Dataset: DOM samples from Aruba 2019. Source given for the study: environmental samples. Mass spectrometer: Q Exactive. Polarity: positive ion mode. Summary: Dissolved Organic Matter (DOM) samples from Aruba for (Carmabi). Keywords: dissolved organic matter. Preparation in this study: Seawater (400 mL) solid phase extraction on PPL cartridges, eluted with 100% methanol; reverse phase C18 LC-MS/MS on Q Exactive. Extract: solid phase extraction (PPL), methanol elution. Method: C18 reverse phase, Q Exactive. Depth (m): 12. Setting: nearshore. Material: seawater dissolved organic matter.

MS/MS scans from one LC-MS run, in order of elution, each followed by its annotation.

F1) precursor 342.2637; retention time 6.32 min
<342.2641, 100> C19H36NO4+ precursor
<325.1647, 4>
<325.1284, 1>
<307.1540, 6>
<289.1791, 1>
<289.1434, 3>
<279.1590, 3>
<261.1486, 4>
<247.1332, 1>
<243.1381, 2>
<233.1534, 2>
<219.1376, 1>
<203.1276, 2> C10H19O4+ (C9H17N lost)
<173.1331, 1> C13H17+ (C6H19NO4 lost)
<140.1434, 14> C9H18N+
<123.1171, 22> C9H15+
<121.1013, 1> C9H13+
<119.0858, 1> C9H11+
<107.0859, 1> C8H11+
<95.0860, 2> C7H11+
<84.0814, 5> C5H10N+
<81.0705, 10> C6H9+
ID: The ion is C19H36NO4+. Estimated probability 1.00.

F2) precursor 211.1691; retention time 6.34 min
<193.1222, 22>
<175.1480, 26> C13H19+ (2 H2O lost)
<175.1118, 21>
<165.1273, 12> C11H17O+ (C2H6O lost)
<151.1117, 100> C10H15O+ (C3H8O lost)
<147.1167, 41> C11H15+ (C2H8O2 lost)
<135.1168, 47> C10H15+ (C3H8O2 lost)
<135.0805, 48>
<133.1012, 21> C10H13+ (C3H10O2 lost)
<123.1170, 23> C9H15+ (C4H8O2 lost)
<123.0806, 16> C8H11O+ (C5H12O lost)
<121.1014, 12> C9H13+ (C4H10O2 lost)
<119.0857, 33>
<113.0600, 54> C6H9O2+ (C7H14 lost)
<111.1171, 14> C8H15+ (C5H8O2 lost)
<109.1014, 28> C8H13+ (C5H10O2 lost)
<109.0651, 27> C7H9O+ (C6H14O lost)
<107.0858, 31> C8H11+ (C5H12O2 lost)
<105.0702, 10> C8H9+ (C5H14O2 lost)
<95.0860, 69> C7H11+ (C6H12O2 lost)
<85.0653, 20> C5H9O+ (C8H14O lost)
<81.0704, 17> C6H9+ (C7H14O2 lost)
ID: Ion C13H23O2+, likely [M+H]+ of C13H22O2; structure open. Estimated probability 0.94.

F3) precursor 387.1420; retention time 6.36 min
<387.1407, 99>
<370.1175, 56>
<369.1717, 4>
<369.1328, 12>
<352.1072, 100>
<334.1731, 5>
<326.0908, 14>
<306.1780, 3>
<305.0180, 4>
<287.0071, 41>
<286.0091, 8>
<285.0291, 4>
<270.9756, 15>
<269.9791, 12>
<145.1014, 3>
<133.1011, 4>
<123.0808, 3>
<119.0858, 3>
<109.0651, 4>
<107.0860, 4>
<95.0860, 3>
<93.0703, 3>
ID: Not annotated.

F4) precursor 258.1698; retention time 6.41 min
<241.1433, 40> C13H21O4+ (NH3 lost)
<223.1328, 42> C13H19O3+ (H2O + NH3 lost)
<205.1223, 11> C13H17O2+ (2 H2O + NH3 lost)
<195.1380, 10> C12H19O2+ (CH5NO2 lost)
<177.1274, 11> C12H17O+ (CH7NO3 lost)
<121.1013, 6> C9H13+ (C4H11NO4 lost)
<113.0600, 100> C6H9O2+ (C7H15NO2 lost)
<111.0808, 55> C7H11O+ (C6H13NO3 lost)
<88.0399, 3>
ID: The ion is C13H24NO4+. Class: Lactones. Estimated probability 1.00.

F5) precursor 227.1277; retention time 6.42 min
<227.1271, 37> C12H19O4+ precursor
<209.1517, 11>
<209.1169, 15> C12H17O3+ (H2O lost)
<191.1069, 6> C12H15O2+ (2 H2O lost)
<181.1222, 16> C11H17O2+ (CH2O2 lost)
<163.1116, 24> C11H15O+ (CH2O2 + H2O lost)
<149.0963, 8> C10H13O+ (C2H6O3 lost)
<145.1012, 8> C11H13+ (CH6O4 lost)
<137.1325, 100> C10H17+ (C2H2O4 lost)
<135.1169, 12> C10H15+ (C2H4O4 lost)
<125.0961, 8> C8H13O+ (C4H6O3 lost)
<123.0806, 15> C8H11O+ (C4H8O3 lost)
<121.1013, 16> C9H13+ (C3H6O4 lost)
<109.1014, 12> C8H13+ (C4H6O4 lost)
<109.0651, 8> C7H9O+ (C5H10O3 lost)
<107.0859, 13> C8H11+ (C4H8O4 lost)
<100.1126, 11>
<97.0653, 9> C6H9O+ (C6H10O3 lost)
<95.0860, 34> C7H11+ (C5H8O4 lost)
<93.0705, 11> C7H9+ (C5H10O4 lost)
<81.0705, 25> C6H9+ (C6H10O4 lost)
<79.0548, 7> C6H7+ (C6H12O4 lost)
ID: Ion C12H19O4+, likely [M+H]+ of C12H18O4; structure open. Estimated probability 0.91.

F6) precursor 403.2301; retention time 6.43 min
<403.2292, 100> C18H36NaO8+ precursor
<331.2090, 71> C15H32NaO6+ (C3H4O2 lost)
ID: Ion C18H36NaO8+, likely [M+Na]+ of C18H36O8; structure open. Estimated probability 0.94.
Candidates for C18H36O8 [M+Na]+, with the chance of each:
  CCC(C)COCCOCCOCCOCCOCCOCCC(=O)O: 27%
  CCCCCOCCOCCOCCOCCOCCOCCC(=O)O: 22%
  CC(O)COC(C)COC(C)COC(C)COC(C)COCCC(=O)O: 5%
  something else: 46%

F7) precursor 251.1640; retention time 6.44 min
<251.1645, 100> C15H23O3+ precursor
<233.1533, 80> C15H21O2+ (H2O lost)
<233.1170, 64>
<215.1432, 35> C15H19O+ (2 H2O lost)
<205.1222, 64> C13H17O2+ (C2H6O lost)
<191.1067, 45> C12H15O2+ (C3H8O lost)
<175.1117, 37> C12H15O+ (C3H8O2 lost)
<149.0962, 35> C10H13O+ (C5H10O2 lost)
<147.1168, 38> C11H15+ (C4H8O3 lost)
<145.1011, 55> C11H13+ (C4H10O3 lost)
<135.0807, 45> C9H11O+ (C6H12O2 lost)
<133.1012, 67> C10H13+ (C5H10O3 lost)
<131.0857, 44> C10H11+ (C5H12O3 lost)
<123.0806, 79> C8H11O+ (C7H12O2 lost)
<121.1012, 36> C9H13+ (C6H10O3 lost)
<119.0858, 41> C9H11+ (C6H12O3 lost)
<109.0651, 42> C7H9O+ (C8H14O2 lost)
<107.0859, 53> C8H11+ (C7H12O3 lost)
<105.0703, 45> C8H9+ (C7H14O3 lost)
<95.0860, 38> C7H11+ (C8H12O3 lost)
<93.0705, 57> C7H9+ (C8H14O3 lost)
<81.0705, 43> C6H9+ (C9H14O3 lost)
ID: The ion is C15H23O3+. Possibly formed in the source. Estimated probability 1.00.

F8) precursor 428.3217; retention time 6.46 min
<411.2940, 17>
<411.1562, 8>
<393.1964, 18>
<393.1444, 15>
<375.1812, 18>
<375.1418, 9>
<365.1595, 9>
<357.1703, 12>
<347.1840, 16>
<347.1511, 13>
<329.1751, 18>
<301.1802, 7>
<301.1438, 7>
<233.1754, 11> C12H25O4+ (C8H21NO4 lost)
<175.1329, 36> C9H19O3+
<161.1172, 20> C8H17O3+
<159.1171, 7> C12H15+
<119.0856, 9> C9H11+
<117.0912, 100> C6H13O2+
<115.0756, 13> C6H11O2+
<103.0757, 56> C5H11O2+
<101.0604, 8> C5H9O2+
ID: Ion C20H46NO8+, likely [M+NH4]+ of C20H42O8; structure open. Estimated probability 0.95.

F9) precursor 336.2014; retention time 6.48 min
<319.1543, 29>
<319.1171, 7>
<318.1732, 14>
<301.1691, 20>
<301.1414, 9>
<290.1783, 6>
<283.1693, 6>
<283.1334, 6>
<273.1489, 9>
<255.1376, 8>
<233.1384, 7> C11H21O5+ (C4H9NO2 lost)
<215.1278, 100> C11H19O4+ (C4H11NO3 lost)
<203.0467, 7>
<197.1174, 7>
<147.0652, 61> C6H11O4+ (C9H19NO3 lost)
<129.0548, 69> C6H9O3+
<111.0444, 53> C6H7O2+
<107.0860, 7> C8H11+
<101.0601, 47> C5H9O2+
<95.0860, 6> C7H11+
<87.0446, 12> C4H7O2+
<83.0496, 12> C5H7O+
ID: Ion C15H30NO7+, likely [M+NH4]+ of C15H26O7; structure open. Estimated probability 0.97.

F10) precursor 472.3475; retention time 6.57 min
<455.3218, 9> C22H47O9+ (NH3 lost)
<437.1767, 6>
<419.2072, 7>
<404.9446, 6>
<391.1740, 7>
<233.1747, 13> C12H25O4+
<223.1544, 6> C10H23O5+
<205.1441, 8> C10H21O4+
<175.1329, 40> C9H19O3+
<147.1018, 22> C7H15O3+
<135.0809, 6> C9H11O+
<123.0806, 6> C8H11O+
<117.0912, 100> C6H13O2+
<115.0753, 12> C6H11O2+
<109.0654, 6> C7H9O+
<103.0757, 7> C5H11O2+
<101.0966, 6> C6H13O+
<101.0602, 6> C5H9O2+
<97.0652, 6> C6H9O+
<95.0860, 7> C7H11+
<89.0602, 53> C4H9O2+
<87.0446, 7> C4H7O2+
ID: Ion C22H50NO9+, likely [M+NH4]+ of C22H46O9; structure open. Class: Organooxygen compounds. Estimated probability 0.93.
Candidates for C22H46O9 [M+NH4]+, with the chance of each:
  OCCCOCCCOCCCOCCCOCCCOCCCOCCOCCO (in silico): 9%
  CC(CO)OCC(C)OCC(C)OCC(C)OCC(C)OCC(C)OCCOCCO (in silico): 3%
  something else: 88%

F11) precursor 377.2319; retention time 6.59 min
<377.2326, 36> C22H33O5+ precursor
<359.1843, 21>
<299.2000, 68> C20H27O2+ (C2H6O3 lost)
<281.1888, 20>
<257.1901, 100> C18H25O+ (C4H8O4 lost)
<257.1540, 36> C17H21O2+ (C5H12O3 lost)
<239.1793, 36> C18H23+ (C4H10O5 lost)
<239.1427, 20>
<229.1583, 18> C16H21O+ (C6H12O4 lost)
<215.1429, 48> C15H19O+ (C7H14O4 lost)
<213.1275, 36> C15H17O+ (C7H16O4 lost)
<211.1478, 23> C16H19+ (C6H14O5 lost)
<201.1271, 25> C14H17O+ (C8H16O4 lost)
<197.1324, 84> C15H17+ (C7H16O5 lost)
<185.1321, 18> C14H17+ (C8H16O5 lost)
<183.1167, 19> C14H15+ (C8H18O5 lost)
<173.1323, 22> C13H17+
<165.1273, 19> C11H17O+
<147.1169, 24> C11H15+
<133.1011, 32> C10H13+
<121.0649, 26> C8H9O+
<107.0858, 22> C8H11+
ID: Ion C22H33O5+, likely [M+H]+ of C22H32O5; structure open. Estimated probability 0.91.

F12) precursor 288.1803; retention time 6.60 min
<271.1543, 25> C14H23O5+ (NH3 lost)
<270.1700, 18> C14H24NO4+ (H2O lost)
<253.1431, 24> C14H21O4+ (H2O + NH3 lost)
<235.1326, 17> C14H19O3+ (2 H2O + NH3 lost)
<207.1377, 18> C13H19O2+ (CH7NO3 lost)
<193.1224, 25> C12H17O2+ (C2H9NO3 lost)
<153.0909, 93> C9H13O2+ (C5H13NO3 lost)
<125.0964, 19> C8H13O+ (C6H13NO4 lost)
<123.0806, 28> C8H11O+ (C6H15NO4 lost)
<118.0863, 18>
<113.0600, 53> C6H9O2+ (C8H17NO3 lost)
<111.0807, 62> C7H11O+ (C7H15NO4 lost)
<109.1015, 19> C8H13+ (C6H13NO5 lost)
<109.0650, 23> C7H9O+ (C7H17NO4 lost)
<107.0858, 18> C8H11+ (C6H15NO5 lost)
<101.0601, 56> C5H9O2+ (C9H17NO3 lost)
<100.0761, 72>
<99.0444, 100> C5H7O2+ (C9H19NO3 lost)
<97.0652, 73> C6H9O+ (C8H17NO4 lost)
<95.0860, 44> C7H11+ (C7H15NO5 lost)
<93.0704, 28> C7H9+ (C7H17NO5 lost)
<85.0654, 19> C5H9O+
ID: The ion is C14H26NO5+. Estimated probability 0.96.

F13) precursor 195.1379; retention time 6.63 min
<195.1374, 41> C12H19O2+ precursor
<177.1273, 42> C12H17O+ (H2O lost)
<171.0471, 50>
<159.1167, 22> C12H15+ (2 H2O lost)
<153.1271, 6> C10H17O+ (C2H2O lost)
<149.1324, 24> C11H17+ (CH2O2 lost)
<149.0961, 6> C10H13O+ (C2H6O lost)
<137.0961, 100> C9H13O+ (C3H6O lost)
<135.1169, 95> C10H15+ (C2H4O2 lost)
<135.0806, 8> C9H11O+ (C3H8O lost)
<133.1012, 17> C10H13+ (C2H6O2 lost)
<121.1013, 68> C9H13+ (C3H6O2 lost)
<119.0857, 32> C9H11+ (C3H8O2 lost)
<111.0807, 13> C7H11O+ (C5H8O lost)
<109.1015, 15> C8H13+ (C4H6O2 lost)
<107.0858, 25> C8H11+ (C4H8O2 lost)
<95.0860, 10> C7H11+ (C5H8O2 lost)
<93.0703, 24> C7H9+ (C5H10O2 lost)
<91.0546, 14> C7H7+ (C5H12O2 lost)
<85.0653, 11> C5H9O+ (C7H10O lost)
<81.0704, 12> C6H9+ (C6H10O2 lost)
<79.0547, 8> C6H7+ (C6H12O2 lost)
ID: The ion is C12H19O2+. Possibly formed in the source. Estimated probability 1.00.

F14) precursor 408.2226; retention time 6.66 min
<391.1745, 21>
<373.1908, 67>
<355.1905, 14>
<355.1599, 10>
<345.1692, 14>
<327.1586, 12>
<299.1644, 9>
<245.1374, 25>
<219.0593, 14>
<201.1121, 100> C10H17O4+
<187.0964, 58> C9H15O4+
<183.1017, 12> C10H15O3+
<173.0809, 92> C8H13O4+
<155.0704, 25> C8H11O3+
<147.0652, 33> C6H11O4+
<129.0548, 59> C6H9O3+
<119.0860, 8> C9H11+
<111.0443, 60> C6H7O2+
<101.0601, 30> C5H9O2+
<101.0236, 13> C4H5O3+
<95.0859, 8> C7H11+
<83.0497, 15> C5H7O+
ID: Ion C18H34NO9+, likely [M+NH4]+ of C18H30O9; structure open. Estimated probability 0.94.
Candidates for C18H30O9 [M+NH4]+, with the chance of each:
  O=C(O)CCCCC(=O)OCCCCOC(=O)CCCCC(=O)OCCO (in silico): 13%
  something else: 87%

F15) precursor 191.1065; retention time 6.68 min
<191.1062, 63> C12H15O2+ precursor
<173.1321, 16>
<173.0962, 28> C12H13O+ (H2O lost)
<163.1119, 15> C11H15O+ (CO lost)
<149.1323, 6>
<149.0961, 100> C10H13O+ (C2H2O lost)
<147.1166, 10> C11H15+ (CO2 lost)
<145.1012, 42> C11H13+ (CH2O2 lost)
<135.0805, 14> C9H11O+ (C3H4O lost)
<133.1012, 18> C10H13+ (C2H2O2 lost)
<131.0857, 23> C10H11+ (C2H4O2 lost)
<121.1014, 46> C9H13+ (C3H2O2 lost)
<121.0650, 6> C8H9O+ (C4H6O lost)
<119.0855, 8> C9H11+ (C3H4O2 lost)
<117.0698, 7> C9H9+ (C3H6O2 lost)
<109.0651, 8> C7H9O+ (C5H6O lost)
<107.0860, 15> C8H11+ (C4H4O2 lost)
<105.0702, 17> C8H9+ (C4H6O2 lost)
<95.0858, 7> C7H11+ (C5H4O2 lost)
<93.0703, 12> C7H9+ (C5H6O2 lost)
<91.0547, 14> C7H7+ (C5H8O2 lost)
<81.0707, 9> C6H9+ (C6H6O2 lost)
ID: The ion is C12H15O2+. Estimated probability 1.00.

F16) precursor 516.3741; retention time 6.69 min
<499.3479, 5> C24H51O10+ (NH3 lost)
<249.1695, 5> C12H25O5+
<233.1740, 14> C12H25O4+
<191.1280, 13> C9H19O4+
<175.1328, 39> C9H19O3+
<173.1170, 5> C9H17O3+
<151.0965, 9> C6H15O4+
<133.0861, 52> C6H13O3+
<123.0806, 5> C8H11O+
<119.0857, 7> C9H11+
<117.0912, 100> C6H13O2+
<115.0755, 20> C6H11O2+
<109.0651, 6> C7H9O+
<107.0859, 6> C8H11+
<103.0757, 8> C5H11O2+
<101.0966, 5> C6H13O+
<99.0809, 6> C6H11O+
<97.0653, 8> C6H9O+
<95.0494, 7> C6H7O+
<89.0602, 33> C4H9O2+
<87.0446, 6> C4H7O2+
<75.0448, 14> C3H7O2+
ID: Ion C24H54NO10+, likely [M+NH4]+ of C24H50O10; structure open. Estimated probability 0.98.

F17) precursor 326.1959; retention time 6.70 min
<326.1980, 67> C17H28NO5+ precursor
<309.1705, 57> C17H25O5+ (NH3 lost)
<309.1336, 46>
<291.1596, 86> C17H23O4+ (H2O + NH3 lost)
<291.1231, 41>
<273.1852, 27>
<273.1490, 49> C17H21O3+ (2 H2O + NH3 lost)
<267.1234, 33> C14H19O5+ (C3H9N lost)
<263.1634, 29>
<245.1536, 54> C16H21O2+ (CH7NO3 lost)
<183.1016, 85> C10H15O3+ (C7H13NO2 lost)
<173.1322, 46> C13H17+ (C4H11NO5 lost)
<165.0908, 33> C10H13O2+ (C7H15NO3 lost)
<147.0441, 43> C9H7O2+ (C8H21NO3 lost)
<145.1012, 28> C11H13+ (C6H15NO5 lost)
<133.1013, 52> C10H13+ (C7H15NO5 lost)
<131.0853, 22> C10H11+ (C7H17NO5 lost)
<109.1014, 26> C8H13+
<107.0857, 22> C8H11+
<95.0859, 25> C7H11+
<86.0970, 25>
<85.0290, 100> C4H5O2+
ID: Best ion formula, uncertain: C17H28NO5+. Estimated probability 0.84.

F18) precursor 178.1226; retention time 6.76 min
<178.1225, 93> C11H16NO+ precursor
<160.1207, 4>
<137.1326, 8>
<119.0494, 6> C8H7O+ (C3H9N lost)
<105.0339, 100> C7H5O+ (C4H11N lost)
<95.0860, 20> C7H11+ (C4H5NO lost)
<95.0496, 4> C6H7O+ (C5H9N lost)
<81.0705, 63> C6H9+ (C5H7NO lost)
<79.0549, 4>
ID: The ion is C11H16NO+. Estimated probability 1.00.

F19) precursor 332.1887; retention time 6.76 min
<332.1875, 3> C16H30NO4S+ precursor
<296.1679, 13> C16H26NO2S+ (2 H2O lost)
<270.1885, 9> C15H28NOS+ (CH2O3 lost)
<248.1315, 100> C11H22NO3S+ (C5H8O lost)
<202.1260, 34> C10H20NOS+ (C6H10O3 lost)
<198.1488, 14> C11H20NO2+ (C5H10O2S lost)
<186.1313, 9> C10H20NS+ (C6H10O4 lost)
<184.1155, 23> C10H18NS+ (C6H12O4 lost)
<169.1045, 39> C10H17S+ (C6H13NO4 lost)
<167.0889, 21> C10H15S+ (C6H15NO4 lost)
<155.0887, 3>
<150.1278, 3>
<148.0037, 4>
<135.1170, 4> C10H15+ (C6H15NO4S lost)
<133.1012, 4>
<127.0577, 15> C7H11S+
<109.1016, 3>
<107.0858, 4>
<102.0917, 8> C5H12NO+
<95.0861, 4>
<93.0704, 5> C7H9+
ID: Ion C16H30NO4S+, likely [M+H]+ of C16H29NO4S; structure open. Estimated probability 0.90.

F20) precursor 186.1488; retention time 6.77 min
<186.1491, 4> C10H20NO2+ precursor
<169.1221, 13> C10H17O2+ (NH3 lost)
<151.1117, 17> C10H15O+ (H2O + NH3 lost)
<133.1013, 31> C10H13+ (2 H2O + NH3 lost)
<126.0552, 5>
<123.1171, 30> C9H15+ (CH5NO2 lost)
<109.1014, 14> C8H13+ (C2H7NO2 lost)
<107.0860, 7> C8H11+ (C2H9NO2 lost)
<105.0703, 6> C8H9+ (C2H11NO2 lost)
<95.0861, 5> C7H11+ (C3H9NO2 lost)
<91.0548, 12> C7H7+ (C3H13NO2 lost)
<85.0654, 27> C5H9O+ (C5H11NO lost)
<83.0862, 4> C6H11+ (C4H9NO2 lost)
<81.0705, 100> C6H9+ (C4H11NO2 lost)
<79.0549, 6> C6H7+ (C4H13NO2 lost)
ID: The ion is C10H20NO2+. Estimated probability 1.00.

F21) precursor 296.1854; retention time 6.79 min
<296.1856, 42> C16H26NO4+ precursor
<261.1481, 8> C16H21O3+ (H2O + NH3 lost)
<236.1644, 100> C14H22NO2+ (C2H4O2 lost)
<205.0854, 10>
<190.1589, 9> C13H20N+ (C3H6O4 lost)
<161.1324, 32> C12H17+ (C4H9NO4 lost)
<146.0448, 25> C5H8NO4+ (C11H18 lost)
<133.1012, 15> C10H13+ (C6H13NO4 lost)
<128.0343, 8> C5H6NO3+ (C11H20O lost)
<123.0443, 14> C7H7O2+ (C9H19NO2 lost)
<119.0858, 39> C9H11+ (C7H15NO4 lost)
<114.0553, 8> C5H8NO2+ (C11H18O2 lost)
<109.1015, 25> C8H13+ (C8H13NO4 lost)
<107.0859, 12> C8H11+ (C8H15NO4 lost)
<105.0703, 22> C8H9+ (C8H17NO4 lost)
<95.0860, 20> C7H11+
<93.0704, 26> C7H9+
<91.0547, 31> C7H7+
<88.0398, 24> C3H6NO2+
<81.0705, 13> C6H9+
<79.0548, 25> C6H7+
<76.0399, 11> C2H6NO2+
ID: The ion is C16H26NO4+. Estimated probability 1.00.

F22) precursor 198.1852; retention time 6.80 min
<198.1853, 99> C12H24NO+ precursor
<181.1590, 51> C12H21O+ (NH3 lost)
<163.1481, 91> C12H19+ (H2O + NH3 lost)
<139.1121, 21> C9H15O+ (C3H9N lost)
<138.0998, 17>
<135.1170, 21> C10H15+ (C2H9NO lost)
<128.1072, 14> C7H14NO+ (C5H10 lost)
<125.0967, 20> C8H13O+ (C4H11N lost)
<121.1016, 26> C9H13+ (C3H11NO lost)
<114.0917, 31> C6H12NO+ (C6H12 lost)
<111.0808, 26> C7H11O+ (C5H13N lost)
<109.1013, 19> C8H13+ (C4H11NO lost)
<107.0858, 36> C8H11+ (C4H13NO lost)
<100.0763, 32> C5H10NO+ (C7H14 lost)
<97.1018, 64> C7H13+ (C5H11NO lost)
<97.0652, 24> C6H9O+ (C6H15N lost)
<95.0862, 38> C7H11+ (C5H13NO lost)
<93.0705, 22> C7H9+ (C5H15NO lost)
<86.0607, 12> C4H8NO+ (C8H16 lost)
<83.0861, 100> C6H11+ (C6H13NO lost)
<81.0706, 46> C6H9+ (C6H15NO lost)
<79.0548, 13> C6H7+ (C6H17NO lost)
ID: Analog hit: 3-hydroxylauric acid | CCCCCCCCCC(O)CC(=O)O | [M+H-H2O]+ | delta -0.9840 | +HN -O. 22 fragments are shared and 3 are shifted. Ion formula C12H24NO+. Reads as O replaced by NH (such as acid to amide). The link is tentative.

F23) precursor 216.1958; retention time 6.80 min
<216.1955, 10> C12H26NO2+ precursor
<198.1852, 23> C12H24NO+ (H2O lost)
<181.1586, 49> C12H21O+ (H2O + NH3 lost)
<163.1480, 100> C12H19+ (2 H2O + NH3 lost)
<139.1117, 8> C9H15O+ (C3H11NO lost)
<135.1168, 10> C10H15+ (C2H11NO2 lost)
<125.0962, 13>
<123.1169, 8> C9H15+ (C3H11NO2 lost)
<121.1013, 27> C9H13+ (C3H13NO2 lost)
<114.0915, 8> C6H12NO+ (C6H14O lost)
<111.0807, 19> C7H11O+ (C5H15NO lost)
<109.1014, 11> C8H13+ (C4H13NO2 lost)
<107.0858, 36> C8H11+ (C4H15NO2 lost)
<100.0760, 8> C5H10NO+ (C7H16O lost)
<97.1016, 38> C7H13+ (C5H13NO2 lost)
<97.0652, 20> C6H9O+ (C6H17NO lost)
<95.0860, 25> C7H11+ (C5H15NO2 lost)
<93.0704, 17> C7H9+ (C5H17NO2 lost)
<86.0605, 5> C4H8NO+ (C8H18O lost)
<83.0861, 53> C6H11+ (C6H15NO2 lost)
<81.0704, 34> C6H9+ (C6H17NO2 lost)
<79.0549, 6> C6H7+ (C6H19NO2 lost)
ID: The ion is C12H26NO2+. Estimated probability 1.00.

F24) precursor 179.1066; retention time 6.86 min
<179.1066, 100> C11H15O2+ precursor
<161.1326, 7>
<161.0961, 42> C11H13O+ (H2O lost)
<137.0961, 58> C9H13O+ (C2H2O lost)
<136.0883, 10> C9H12O+•
<135.1169, 3> C10H15+ (CO2 lost)
<135.0804, 4> C9H11O+ (C2H4O lost)
<133.1013, 13> C10H13+ (CH2O2 lost)
<133.0647, 3> C9H9O+ (C2H6O lost)
<123.0805, 4> C8H11O+ (C3H4O lost)
<121.1013, 8> C9H13+ (C2H2O2 lost)
<121.0651, 6> C8H9O+ (C3H6O lost)
<120.0527, 5>
<119.0857, 11> C9H11+ (C2H4O2 lost)
<109.1014, 5> C8H13+ (C3H2O2 lost)
<107.0857, 4> C8H11+ (C3H4O2 lost)
<105.0702, 8> C8H9+ (C3H6O2 lost)
<95.0859, 8> C7H11+ (C4H4O2 lost)
<95.0496, 5> C6H7O+ (C5H8O lost)
<93.0704, 6> C7H9+ (C4H6O2 lost)
<91.0547, 7> C7H7+ (C4H8O2 lost)
<81.0705, 4> C6H9+ (C5H6O2 lost)
ID: The ion is C11H15O2+. Possibly formed in the source. Estimated probability 1.00.

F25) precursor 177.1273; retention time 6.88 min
<177.1271, 28> C12H17O+ precursor
<159.1168, 100> C12H15+ (H2O lost)
<159.0808, 10>
<149.0959, 5> C10H13O+ (C2H4 lost)
<149.0232, 6>
<144.0934, 20> C11H12+•
<135.1169, 33> C10H15+ (C2H2O lost)
<135.0808, 5> C9H11O+ (C3H6 lost)
<133.1014, 4> C10H13+ (C2H4O lost)
<131.0856, 19> C10H11+ (C2H6O lost)
<129.0700, 7> C10H9+ (C2H8O lost)
<121.1013, 7> C9H13+ (C3H4O lost)
<121.0648, 3>
<119.0858, 30> C9H11+ (C3H6O lost)
<117.0700, 8> C9H9+ (C3H8O lost)
<107.0857, 9> C8H11+ (C4H6O lost)
<105.0703, 11> C8H9+ (C4H8O lost)
<95.0858, 3>
<93.0702, 7> C7H9+ (C5H8O lost)
<91.0547, 6> C7H7+ (C5H10O lost)
ID: The ion is C12H17O+. Possibly formed in the source. Estimated probability 1.00.
